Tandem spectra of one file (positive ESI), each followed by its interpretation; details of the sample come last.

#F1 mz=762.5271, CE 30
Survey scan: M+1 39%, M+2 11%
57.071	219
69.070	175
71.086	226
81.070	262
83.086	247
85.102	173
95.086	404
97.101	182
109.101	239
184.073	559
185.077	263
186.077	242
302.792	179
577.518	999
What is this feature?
PS 34:1, C40H76NO10P, [M+H]+; phosphatidylserine by its class-specific fragments. Only the total of carbons and double bonds is known. Retention 685 s.
Assigned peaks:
- 186.077 C8H12NO4+
- 109.101 C8H13+
- 97.101 C7H13+
- 95.086 C7H11+
- 85.102 C6H13+
- 83.086 C6H11+
- 81.070 C6H9+
- 71.086 C5H11+
- 69.070 C5H9+
- 57.071 C4H9+

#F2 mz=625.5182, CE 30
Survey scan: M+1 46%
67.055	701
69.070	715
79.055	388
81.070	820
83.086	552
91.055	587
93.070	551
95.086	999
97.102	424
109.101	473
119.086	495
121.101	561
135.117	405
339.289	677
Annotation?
The ion is C41H69O4+. Class: Glycerolipids. Retention 686 s.
Assigned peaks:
- 135.117 C10H15+
- 121.101 C9H13+
- 119.086 C9H11+
- 109.101 C8H13+
- 97.102 C7H13+
- 95.086 C7H11+
- 93.070 C7H9+
- 91.055 C7H7+
- 83.086 C6H11+
- 81.070 C6H9+
- 79.055 C6H7+
- 69.070 C5H9+
- 67.055 C5H7+

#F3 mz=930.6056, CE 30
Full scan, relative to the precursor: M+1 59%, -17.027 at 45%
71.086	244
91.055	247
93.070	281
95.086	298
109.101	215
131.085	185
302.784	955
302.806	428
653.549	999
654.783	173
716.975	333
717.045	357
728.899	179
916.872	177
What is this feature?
Lipid: PI 40:5 (C49H85O13P, [M+NH4]+). Retention 692 s.
Assigned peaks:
- 653.549 C36H78O7P+
- 131.085 C10H11+
- 109.101 C8H13+
- 95.086 C7H11+
- 93.070 C7H9+
- 91.055 C7H7+
- 71.086 C5H11+

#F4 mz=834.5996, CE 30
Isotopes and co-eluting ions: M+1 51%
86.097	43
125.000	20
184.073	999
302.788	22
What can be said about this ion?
Ion C48H85NO8P+, likely [M+H]+ of C48H84NO8P; structure open. Class: Glycerophospholipids. Retention 687 s.
Assigned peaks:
- 184.073 C5H15NO4P+
- 86.097 C5H12N+

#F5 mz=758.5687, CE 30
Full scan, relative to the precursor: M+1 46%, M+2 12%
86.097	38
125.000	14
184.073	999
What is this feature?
Lipid PC 34:2 (C42H80NO8P, [M+H]+); chains and positions are not fixed. Retention 685 s.
Assigned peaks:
- 184.073 C5H15NO4P+

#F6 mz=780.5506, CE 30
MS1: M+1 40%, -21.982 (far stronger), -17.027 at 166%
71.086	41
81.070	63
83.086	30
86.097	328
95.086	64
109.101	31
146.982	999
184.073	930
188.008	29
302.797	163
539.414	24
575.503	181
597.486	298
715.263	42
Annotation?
The ion is C42H80NNaO8P+. Class: Glycerophospholipids. Retention 690 s.
Assigned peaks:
- 146.982 C2H5NaO4P+
- 95.086 C7H11+
- 86.097 C5H12N+
- 81.070 C6H9+
- 71.086 C5H11+

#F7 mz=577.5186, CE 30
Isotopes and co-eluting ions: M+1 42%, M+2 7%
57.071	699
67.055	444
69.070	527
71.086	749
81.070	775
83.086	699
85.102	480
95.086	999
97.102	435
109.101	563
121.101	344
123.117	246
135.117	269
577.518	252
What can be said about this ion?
The ion is C37H69O4+. Class: Glycerolipids. Retention 692 s.
Assigned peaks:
- 577.518 C37H69O4+ precursor
- 135.117 C10H15+
- 123.117 C9H15+
- 121.101 C9H13+
- 109.101 C8H13+
- 97.102 C7H13+
- 95.086 C7H11+
- 85.102 C6H13+
- 83.086 C6H11+
- 81.070 C6H9+
- 71.086 C5H11+
- 69.070 C5H9+
- 67.055 C5H7+
- 57.071 C4H9+

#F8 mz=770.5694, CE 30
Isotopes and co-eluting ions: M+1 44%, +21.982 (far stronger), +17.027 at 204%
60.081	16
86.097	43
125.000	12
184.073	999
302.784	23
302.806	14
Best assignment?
The ion is C43H81NO8P+. Class: Glycerophospholipids. Retention 692 s.
Assigned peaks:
- 184.073 C5H15NO4P+
- 86.097 C5H12N+

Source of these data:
MS platform: Thermo Q Exactive HF-X Orbitrap
Preparation in this study: Cells treated 24 h, MTBE/methanol lipid extraction with SPLASH LIPIDOMIX internal standard; reversed phase C30 LC, Q Exactive HF-X, polarity switching, MS 200-1400 m/z.
Run type: pooled QC
Method: data-dependent MS2, positive mode
Sample: chromatography: Reversed phase; Thermo Accucore C30 (150 x 2.1mm,2.6um); material: Hep3B Cells
Title: Hep3B PNPLA3 wild type and PNPLA3(I148M) lipidomics
